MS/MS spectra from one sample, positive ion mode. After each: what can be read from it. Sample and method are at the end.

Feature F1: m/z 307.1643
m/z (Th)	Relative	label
183.138	5	C11H19O2+
182.082	24	C9H12NO3+
170.081	6	C8H12NO3+
165.128	16	C11H17O+
165.074	11
164.071	100	C9H10NO2+
152.071	16	C8H10NO2+
147.117	18	C11H15+
138.092	32	C8H12NO+
136.076	12	C8H10NO+
126.092	5	C7H12NO+
126.022	47
123.117	13	C9H15+
121.102	5	C9H13+
107.086	5	C8H11+
105.070	6	C8H9+
95.086	5	C7H11+
81.070	10	C6H9+
Assignment: Ion C16H23N2O4+; neutral C16H22N2O4, RDBE 7; structure open. Observed at 2.6 min.

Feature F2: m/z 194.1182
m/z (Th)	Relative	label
194.118	100	precursor
182.066	4
166.123	10	C10H16NO+ (loss of CO)
152.107	13	C9H14NO+ (loss of C2H2O)
149.098	3
138.128	23	C9H16N+ (loss of C2O2)
136.077	3
136.049	5
135.044	38	C8H7O2+ (loss of C3H9N)
124.112	13	C8H14N+ (loss of C3H2O2)
121.103	3
108.081	5	C7H10N+ (loss of C4H6O2)
107.087	3
97.101	8	C7H13+ (loss of C4H3NO2)
93.071	3	C7H9+
81.071	3	C6H9+
58.066	10	C3H8N+
55.055	7	C4H7+
Assignment: Ion formula C11H16NO2+; adduct and structure open. (p = 0.95). Observed at 2.6 min.

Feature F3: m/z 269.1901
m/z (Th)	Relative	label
269.190	100	precursor
251.179	52	C19H23+ (loss of H2O)
242.199	15
241.195	63	C18H25+ (loss of CO)
215.143	32	C15H19O+ (loss of C4H6)
159.117	18	C12H15+
157.101	27	C12H13+
155.086	32	C12H11+
147.117	26	C11H15+
145.101	35	C11H13+
143.086	49	C11H11+
133.101	16	C10H13+
131.086	19	C10H11+
107.086	25	C8H11+
105.070	21	C8H9+
95.086	46	C7H11+
93.070	20	C7H9+
81.070	21	C6H9+
Assignment: Ion formula C19H25O+; adduct and structure open. (p = 0.93). Observed at 2.6 min.

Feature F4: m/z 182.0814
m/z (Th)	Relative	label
182.082	2	precursor
177.957	2
176.981	4
166.087	3
165.074	13
164.071	100	C9H10NO2+ (loss of H2O)
159.969	10
155.975	3
141.959	7
140.071	2
138.092	3
137.080	9
136.076	98	C8H10NO+ (loss of CH2O2)
132.959	2
131.975	26
113.964	47
91.054	2
72.937	4
Assignment: Ion C9H12NO3+, likely [M+H]+ of C9H11NO3; structure open. (p = 0.90). Observed at 2.7 min.

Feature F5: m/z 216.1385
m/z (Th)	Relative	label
216.138	100	precursor
202.119	14
201.115	85	C13H15NO+•
189.111	1
188.107	12	C12H14NO+ (loss of C2H4)
187.098	1
186.092	3
175.099	2
173.083	6
172.075	2
155.070	1
145.089	1
56.965	2
Assignment: Ion formula C14H18NO+; adduct and structure open. (p = 1.00). Observed at 2.7 min.

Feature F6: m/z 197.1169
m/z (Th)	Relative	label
179.109	31
151.112	75	C10H15O+ (loss of CH2O2)
133.102	67	C10H13+ (loss of CH2O2 + H2O)
125.003	35
124.077	31
123.118	20
109.101	100	C8H13+ (loss of C3H4O3)
108.081	44
107.086	50	C8H11+ (loss of C3H6O3)
105.071	21
100.076	11
95.086	15	C7H11+
93.071	34	C7H9+
91.055	33	C7H7+
81.071	33	C6H9+
74.097	52
69.071	25	C5H9+
67.055	23	C5H7+
Assignment: Ion formula C11H17O3+; adduct and structure open. (p = 0.99). Observed at 2.7 min.

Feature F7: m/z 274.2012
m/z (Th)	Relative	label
274.201	100	precursor
229.158	2
215.184	13
214.180	79	C12H24NO2+ (loss of C2H4O2)
162.076	11	C6H12NO4+
149.096	2
147.081	1
126.022	2
117.074	3
116.071	57	C5H10NO2+
109.101	1
107.049	1
103.058	1
102.055	33	C4H8NO2+
84.044	6	C4H6NO+
74.060	2
71.086	13	C5H11+
57.070	11	C4H9+
Assignment: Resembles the [M+H]+ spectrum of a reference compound (CCCCCCCCNC(CC(=O)O)C(=O)O, m/z 246.1700); the precursor differs by +C2H4. (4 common, 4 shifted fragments) That gives C14H27NO4 ([M+H]+). Treat the relationship as a lead only. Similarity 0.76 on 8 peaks. Observed at 2.8 min.

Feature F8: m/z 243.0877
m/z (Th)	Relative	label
243.087	100	precursor
218.093	1
217.080	2
216.077	14	C11H10N3O2+ (loss of HCN)
201.086	1
200.082	3	C11H10N3O+ (loss of HNCO)
198.066	2	C11H8N3O+ (loss of CH3NO)
190.098	1
174.103	1
173.091	2
172.087	15	C10H10N3+ (loss of C2HNO2)
Assignment: [M+H]+, C12H10N4O2, Cc1cc2nc3nc(O)nc(O)c3nc2cc1C, lumichrome [level 2]. Compound class: Pteridines and derivatives. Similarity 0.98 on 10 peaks. Observed at 2.8 min.

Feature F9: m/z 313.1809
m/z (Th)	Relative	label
269.190	17	C19H25O+ (loss of CO2)
268.177	28
267.174	100	C19H23O+ (loss of CH2O2)
251.181	12	C19H23+ (loss of CH2O3)
249.165	12	C19H21+ (loss of CH2O2 + H2O)
211.112	21	C15H15O+
173.096	50	C12H13O+
161.096	14	C11H13O+
145.101	14	C11H13+
143.088	16
133.101	12	C10H13+
133.065	29	C9H9O+
131.086	11	C10H11+
126.092	18
107.086	11	C8H11+
95.086	20	C7H11+
83.086	12	C6H11+
81.071	14	C6H9+
Assignment: Ion formula C20H25O3+; adduct and structure open. (p = 1.00). Observed at 2.8 min.

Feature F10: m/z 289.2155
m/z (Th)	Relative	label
289.215	54	precursor
272.209	26
271.205	84	C19H27O+ (loss of H2O)
254.199	26
253.195	100	C19H25+ (loss of 2 H2O)
171.119	26
161.132	31	C12H17+
159.117	44	C12H15+
147.117	39	C11H15+
145.101	30	C11H13+
135.117	41	C10H15+
133.102	28	C10H13+
131.086	27	C10H11+
121.101	27	C9H13+
107.086	40	C8H11+
95.086	39	C7H11+
93.070	31	C7H9+
81.070	91	C6H9+
Assignment: Ion formula C19H29O2+; adduct and structure open. Likely class: Steroids and steroid derivatives. (p = 1.00). Observed at 2.9 min.

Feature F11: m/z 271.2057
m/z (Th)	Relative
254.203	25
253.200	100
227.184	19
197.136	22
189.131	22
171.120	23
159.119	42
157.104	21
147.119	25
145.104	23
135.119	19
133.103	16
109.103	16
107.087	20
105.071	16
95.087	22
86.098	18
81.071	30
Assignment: No confident match or formula. Observed at 2.9 min.

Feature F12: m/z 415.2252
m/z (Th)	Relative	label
415.223	50	precursor
268.173	9
267.170	55	C14H23N2O3+
251.147	13
250.143	81	C14H20NO3+
238.163	14
237.160	72	C13H21N2O2+
221.137	19
220.133	100	C13H18NO2+
179.070	12	C10H11O3+
159.094	7
149.060	13	C9H9O2+
137.060	41	C8H9O2+
126.022	9
107.049	28	C7H7O+
86.096	26	C5H12N+
72.081	99	C4H10N+
70.065	17	C4H8N+
Assignment: Ion C23H31N2O5+, likely [M+H]+ of C23H30N2O5; structure open. Likely class: Phenols. (p = 0.99). Observed at 2.9 min.
Structure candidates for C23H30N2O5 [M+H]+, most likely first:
COc1cc(CCC(=O)NCCCCNC(=O)CCc2ccc(O)cc2)ccc1O (in silico) (21%)
not listed (79%)

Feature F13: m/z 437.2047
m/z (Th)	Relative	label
437.205	100	precursor
184.076	4	C12H10NO+
180.104	4
149.023	6	C8H5O3+
148.005	2
136.077	1
126.023	2
123.081	1	C8H11O+
120.082	3
116.072	4
109.102	1	C8H13+
104.108	3	C5H14NO+
89.061	1
86.096	15	C5H12N+
84.081	2	C5H10N+
81.070	1	C6H9+
72.081	6	C4H10N+
70.065	6	C4H8N+
Assignment: Ion C23H30N2NaO5+, likely [M+Na]+ of C23H30N2O5; structure open. Likely class: Phenols. Another ion of the same compound would help confirm this. (p = 0.93). Observed at 2.9 min.

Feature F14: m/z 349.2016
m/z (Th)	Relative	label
349.200	19	precursor
333.205	18
315.195	30
303.195	24	C19H27O3+ (loss of CH2O2)
297.184	16
289.180	30	C18H25O3+ (loss of C2H4O2)
287.200	12	C19H27O2+ (loss of CH2O3)
269.189	22	C19H25O+ (loss of CH4O4)
258.206	41
243.174	13	C17H23O+
242.211	12
159.117	11	C12H15+
138.022	13
107.086	12	C8H11+
95.086	16	C7H11+
91.054	100	C7H7+
81.070	18	C6H9+
58.066	22
Assignment: Ion formula C20H29O5+; adduct and structure open. (p = 0.99). Observed at 2.9 min.

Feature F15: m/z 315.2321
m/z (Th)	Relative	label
299.204	6
298.224	32
297.220	100	C21H29O+ (loss of H2O)
269.191	8	C19H25O+ (loss of C2H6O)
253.195	6	C19H25+ (loss of C2H6O2)
197.133	5	C15H17+
185.133	12	C14H17+
173.133	7	C13H17+
171.117	22	C13H15+
159.117	7	C12H15+
148.076	6
145.101	7	C11H13+
133.101	7	C10H13+
131.086	6	C10H11+
126.091	13
107.086	19	C8H11+
83.086	6	C6H11+
81.070	5	C6H9+
Assignment: Ion formula C21H31O2+; adduct and structure open. (p = 1.00). Observed at 2.9 min.
Structure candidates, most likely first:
16-Dehydropregnenolone, CC(=O)C1=CCC2C3CC=C4CC(O)CCC4(C)C3CCC12C as [M+H]+ (14%)
3alpha-Hydroxytibolone, C#CC1(O)CCC2C3C(C)CC4=C(CCC(O)C4)C3CCC21C as [M+H]+ (14%)
17alpha-hydroxypregnenolone, CC(=O)C1(O)CCC2C3CC=C4CC(O)CCC4(C)C3CCC21C as [M+H-H2O]+ (7%)
C=C1CCC(O)CC1=CC=C1CCCC2(C)C(C(C)=O)CCC12 as [M+H]+ (3%)
not listed (62%)

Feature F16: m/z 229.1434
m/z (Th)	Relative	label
229.143	100	precursor
193.123	11	C12H17O2+ (loss of 2 H2O)
175.112	22	C12H15O+ (loss of 3 H2O)
166.131	7
165.127	44	C11H17O+ (loss of CH2O2 + H2O)
157.101	16	C12H13+ (loss of H8O4)
148.120	15
147.117	98	C11H15+ (loss of CH6O4)
133.101	7	C10H13+ (loss of C2H8O4)
123.117	21	C9H15+
121.101	14	C9H13+
119.086	15	C9H11+
107.086	7	C8H11+
105.070	16	C8H9+
97.065	7	C6H9O+
91.054	10	C7H7+
81.070	23	C6H9+
67.055	5	C5H7+
Assignment: Ion formula C12H21O4+; adduct and structure open. (p = 1.00). Observed at 2.9 min.

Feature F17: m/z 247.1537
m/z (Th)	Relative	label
230.147	19
229.143	100	C12H21O4+ (loss of H2O)
211.133	9	C12H19O3+ (loss of 2 H2O)
193.123	14	C12H17O2+ (loss of 3 H2O)
175.112	19	C12H15O+ (loss of H8O4)
165.127	32	C11H17O+ (loss of CH6O4)
157.101	12	C12H13+ (loss of H10O5)
148.120	10
147.117	71	C11H15+
133.101	5	C10H13+
124.087	7
123.117	13	C9H15+
121.101	8	C9H13+
119.086	9	C9H11+
107.086	5	C8H11+
105.070	10	C8H9+
91.054	7	C7H7+
81.070	14	C6H9+
Assignment: Ion C12H23O5+, likely [M+H]+ of C12H22O5; structure open. (p = 0.99). Observed at 2.9 min.
Structure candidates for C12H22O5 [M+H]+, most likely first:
3-hydroxydodecanedioic acid, O=C(O)CCCCCCCCC(O)CC(=O)O (43%)
6-hydroxydodecanedioic acid, O=C(O)CCCCCC(O)CCCCC(=O)O (8%)
5-hydroxydodecanedioic acid, O=C(O)CCCCCCC(O)CCCC(=O)O (5%)
not listed (44%)

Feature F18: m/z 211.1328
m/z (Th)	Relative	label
175.112	29	C12H15O+ (loss of 2 H2O)
165.128	26	C11H17O+ (loss of CH2O2)
157.101	29	C12H13+ (loss of 3 H2O)
148.120	18
147.117	100	C11H15+ (loss of CH2O2 + H2O)
133.103	13
126.091	12
123.117	35	C9H15+ (loss of C3H4O3)
121.101	26	C9H13+ (loss of C3H6O3)
119.086	39	C9H11+ (loss of C3H8O3)
107.086	14	C8H11+
105.070	32	C8H9+
97.065	16	C6H9O+
93.071	12	C7H9+
91.054	26	C7H7+
81.070	56	C6H9+
69.070	12	C5H9+
67.055	19	C5H7+
Assignment: Ion formula C12H19O3+; adduct and structure open. Possibly formed in the source. (p = 1.00). Observed at 2.9 min.

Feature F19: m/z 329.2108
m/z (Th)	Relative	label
329.211	100	precursor
312.203	21
311.200	70	C21H27O2+ (loss of H2O)
265.195	24	C20H25+ (loss of CH2O2 + H2O)
253.195	21
173.133	26	C13H17+
161.132	20	C12H17+
159.117	43	C12H15+
147.117	36	C11H15+
145.101	37	C11H13+
133.101	18	C10H13+
131.086	18	C10H11+
121.101	25	C9H13+
107.086	19	C8H11+
105.070	22	C8H9+
95.086	20	C7H11+
83.086	18
81.070	19	C6H9+
Assignment: Level 3: related to the [M+H-H2O]+ ion of Gitoxigenin, CC12CCC(O)CC1CCC1C2CCC2(C)C(C3=CC(=O)OC3)C(O)CC12O, with -C2H4O (-44.0262 Da). (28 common, 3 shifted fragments) Ion formula C21H29O3+. The formula is firmer than the structure. Observed at 2.9 min.

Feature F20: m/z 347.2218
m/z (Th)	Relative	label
347.222	26	precursor
330.214	29
329.210	100	C21H29O3+ (loss of H2O)
312.203	20
311.199	73	C21H27O2+ (loss of 2 H2O)
265.195	26	C20H25+ (loss of CH6O4)
253.195	17
251.179	20	C19H23+ (loss of C2H8O4)
173.133	21	C13H17+
161.133	25	C12H17+
159.117	48	C12H15+
157.101	18	C12H13+
147.117	26	C11H15+
145.101	30	C11H13+
133.101	19	C10H13+
131.086	17	C10H11+
107.086	26	C8H11+
81.070	21	C6H9+
Assignment: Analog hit: Digitoxigenin | CC12CCC(O)CC1CCC1C2CCC2(C)C(C3=CC(=O)OC3)CCC12O | [M+H]+ | delta -28.0313 | -C2H4. 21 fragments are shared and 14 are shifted. So [M+H]+ of C21H30O4. The formula is firmer than the structure. Observed at 3.0 min.

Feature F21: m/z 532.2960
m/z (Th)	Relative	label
496.282	15
478.263	34	C26H40NO5S+ (loss of 3 H2O)
460.253	24	C26H38NO4S+ (loss of H8O4)
353.247	22	C24H33O2+
336.241	15
335.236	56	C24H31O+
317.230	14	C21H33S+
253.163	10
211.152	14	C13H23S+
208.064	44	C7H14NO4S+
197.135	9	C12H21S+
136.077	9
126.022	100	C2H8NO3S+
120.082	17
95.087	13	C7H11+
86.097	33	C5H12N+
72.082	14	C4H10N+
70.065	16	C4H8N+
Assignment: Ion C26H46NO8S+, likely [M+H]+ of C26H45NO8S; structure open. (p = 0.92). Observed at 3.0 min.
Structure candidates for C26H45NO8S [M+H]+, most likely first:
CC(CCC(=O)NCCS(=O)(=O)O)C1CCC2(O)C3C(O)CC4CC(O)CC(O)C4(C)C3CCC12C (4%)
CC(CCC(=O)NCCS(=O)(=O)O)C1CCC2C3C(O)C(O)C4CC(O)CCC4(C)C3CC(O)C12C (in silico) (3%)
CC(CCC(=O)NCCS(=O)(=O)O)C1C(O)CC2C3C(O)C(O)C4CC(O)CCC4(C)C3CCC21C (in silico) (3%)
not listed (90%)

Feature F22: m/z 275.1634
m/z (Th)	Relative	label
275.164	100	precursor
232.181	34
231.174	13	C16H23O+ (loss of CO2)
230.166	9	C16H22O+•
229.158	40	C16H21O+ (loss of CH2O2)
173.096	18	C12H13O+
159.080	18	C11H11O+
148.086	8
147.081	67	C10H11O+
133.065	23	C9H9O+
123.082	9
121.102	10	C9H13+
121.066	9
109.101	22	C8H13+
109.066	7
107.049	23	C7H7O+
95.086	14	C7H11+
95.061	14
Assignment: Ion formula C17H23O3+; adduct and structure open. (p = 1.00). Observed at 3.0 min.

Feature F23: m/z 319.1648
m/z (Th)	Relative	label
319.164	3	precursor
302.157	3
301.154	14	C17H21N2O3+ (loss of H2O)
291.169	4	C16H23N2O3+ (loss of CO)
274.163	6
273.159	26	C16H21N2O2+ (loss of CH2O2)
259.144	3
231.149	4	C14H19N2O+ (loss of C3H4O3)
195.085	7
194.081	54	C10H12NO3+
176.071	4	C10H10NO2+
167.090	12
166.086	100	C9H12NO2+
149.079	11
148.076	96	C9H10NO+
136.076	2
135.068	2
124.076	6	C7H10NO+
Assignment: Ion formula C17H23N2O4+; adduct and structure open. (p = 1.00). Observed at 3.0 min.

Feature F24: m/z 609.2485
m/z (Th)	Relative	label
513.271	7
512.268	24	C26H42NO7S+ (loss of H3NO3S)
495.262	7
494.258	24
477.250	14
476.247	41	C22H38NO10+
352.235	8
351.232	24
344.172	11
343.165	7
334.224	9
333.221	31
315.210	10
227.143	8	C16H19O+
210.136	18
209.133	100
126.022	23	C2H8NO3S+
86.097	7	C5H12N+
Assignment: Ion C26H45N2O10S2+, likely [M+NH4]+ of C26H41NO10S2; structure open. Likely class: Steroids and steroid derivatives. (p = 0.94). Observed at 3.0 min.

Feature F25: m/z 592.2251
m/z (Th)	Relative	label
494.258	3
477.250	8
476.247	23	C22H38NO10+
458.236	5
352.235	6
351.232	23	C24H31O2+
334.224	7
333.221	26	C24H29O+
315.210	9	C24H27+
227.143	8	C16H19O+
223.148	4
210.136	19
209.133	100	C16H17+
208.064	4	C7H14NO4S+
199.148	5	C15H19+
126.022	23	C2H8NO3S+
119.086	6	C9H11+
86.097	4	C5H12N+
Assignment: Ion formula C26H42NO10S2+; adduct and structure open. Likely class: Steroids and steroid derivatives. (p = 0.90). Observed at 3.1 min.

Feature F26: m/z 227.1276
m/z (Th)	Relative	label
227.131	19
191.107	46	C12H15O2+ (loss of 2 H2O)
181.123	70	C11H17O2+ (loss of CH2O2)
169.099	16
163.112	69	C11H15O+ (loss of CH2O2 + H2O)
153.127	44	C10H17O+ (loss of C2H2O3)
149.097	12	C10H13O+ (loss of C2H6O3)
147.117	13	C11H15+ (loss of CH4O4)
145.101	24	C11H13+ (loss of CH6O4)
135.117	30	C10H15+ (loss of C2H4O4)
121.101	21	C9H13+
111.081	31	C7H11O+
111.044	100	C6H7O2+
109.101	22	C8H13+
107.086	14	C8H11+
93.070	14	C7H9+
83.049	27	C5H7O+
67.055	24	C5H7+
Assignment: Ion formula C12H19O4+; adduct and structure open. Possibly formed in the source. (p = 1.00). Observed at 3.1 min.

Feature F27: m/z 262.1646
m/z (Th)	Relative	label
228.131	21
227.128	100	C12H19O4+ (loss of H2O + NH3)
227.107	5
216.102	6
209.117	14	C12H17O3+ (loss of 2 H2O + NH3)
192.113	8
191.107	56	C12H15O2+ (loss of H9NO3)
182.129	6
181.122	39	C11H17O2+ (loss of CH7NO3)
173.096	7	C12H13O+ (loss of H11NO4)
164.116	5
163.112	30	C11H15O+ (loss of CH9NO4)
153.127	9	C10H17O+
135.117	7	C10H15+
111.081	5	C7H11O+
111.044	24	C6H7O2+
109.101	13	C8H13+
67.055	7	C5H7+
Assignment: Ion C12H24NO5+, likely [M+NH4]+ of C12H20O5; structure open. (p = 0.99). Observed at 3.1 min.
Structure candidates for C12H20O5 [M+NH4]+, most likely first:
4-Oxododecanedioic acid, O=C(O)CCCCCCCC(=O)CCC(=O)O (30%)
6-Oxododecanedioic acid, O=C(O)CCCCCC(=O)CCCCC(=O)O (4%)
not listed (66%)

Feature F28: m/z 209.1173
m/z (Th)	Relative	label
209.120	14	precursor
191.107	24	C12H15O2+ (loss of H2O)
181.123	21	C11H17O2+ (loss of CO)
163.112	45	C11H15O+ (loss of CH2O2)
153.128	32	C10H17O+ (loss of C2O2)
145.101	25	C11H13+ (loss of CH2O2 + H2O)
135.117	32	C10H15+ (loss of C2H2O3)
121.101	21	C9H13+ (loss of C3H4O3)
119.086	13	C9H11+ (loss of C3H6O3)
111.080	29	C7H11O+ (loss of C5H6O2)
111.044	100	C6H7O2+ (loss of C6H10O)
107.086	22	C8H11+
97.066	16
93.070	28	C7H9+
83.049	51	C5H7O+
81.070	23	C6H9+
67.055	29	C5H7+
55.018	17	C3H3O+
Assignment: Ion formula C12H17O3+; adduct and structure open. Possibly formed in the source. (p = 1.00). Observed at 3.1 min.

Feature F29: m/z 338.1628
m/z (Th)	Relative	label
338.167	10	precursor
320.153	53	C14H26NO5S+ (loss of H2O)
303.145	19
302.141	100	C14H24NO4S+ (loss of 2 H2O)
274.147	16	C13H24NO3S+ (loss of CH2O2 + H2O)
238.183	13
212.168	13
166.161	13
164.072	13
149.134	15
126.093	11
126.022	83	C2H8NO3S+
124.076	91	C7H10NO+
107.087	13
95.086	14	C7H11+
83.086	15	C6H11+
81.070	18	C6H9+
67.055	11	C5H7+
Assignment: Ion C14H28NO6S+, likely [M+H]+ of C14H27NO6S; structure open. (p = 0.90). Observed at 3.1 min.
Structure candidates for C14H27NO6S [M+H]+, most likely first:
O=C(O)CCCCCCCCCCC(=O)NCCS(=O)(=O)O (in silico) (18%)
not listed (82%)

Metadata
Organism or sample type: Mus musculus
Acquired on: Q-Exactive
Preparation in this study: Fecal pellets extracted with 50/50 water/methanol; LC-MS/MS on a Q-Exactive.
Sample metadata: extract: 50/50 water/methanol; genotype: LDLR knockout; treatment: room air control; time: collection 2; medium: high-fat diet; dose: 4 weeks; latitude and longitude as deposited: 32.84 N, 117.26 W; material: feces; cage: 11; setting: On counter
Dataset: Mouse Fecal Metabolites
Tags: Mouse, Fecal, Feces
MassIVE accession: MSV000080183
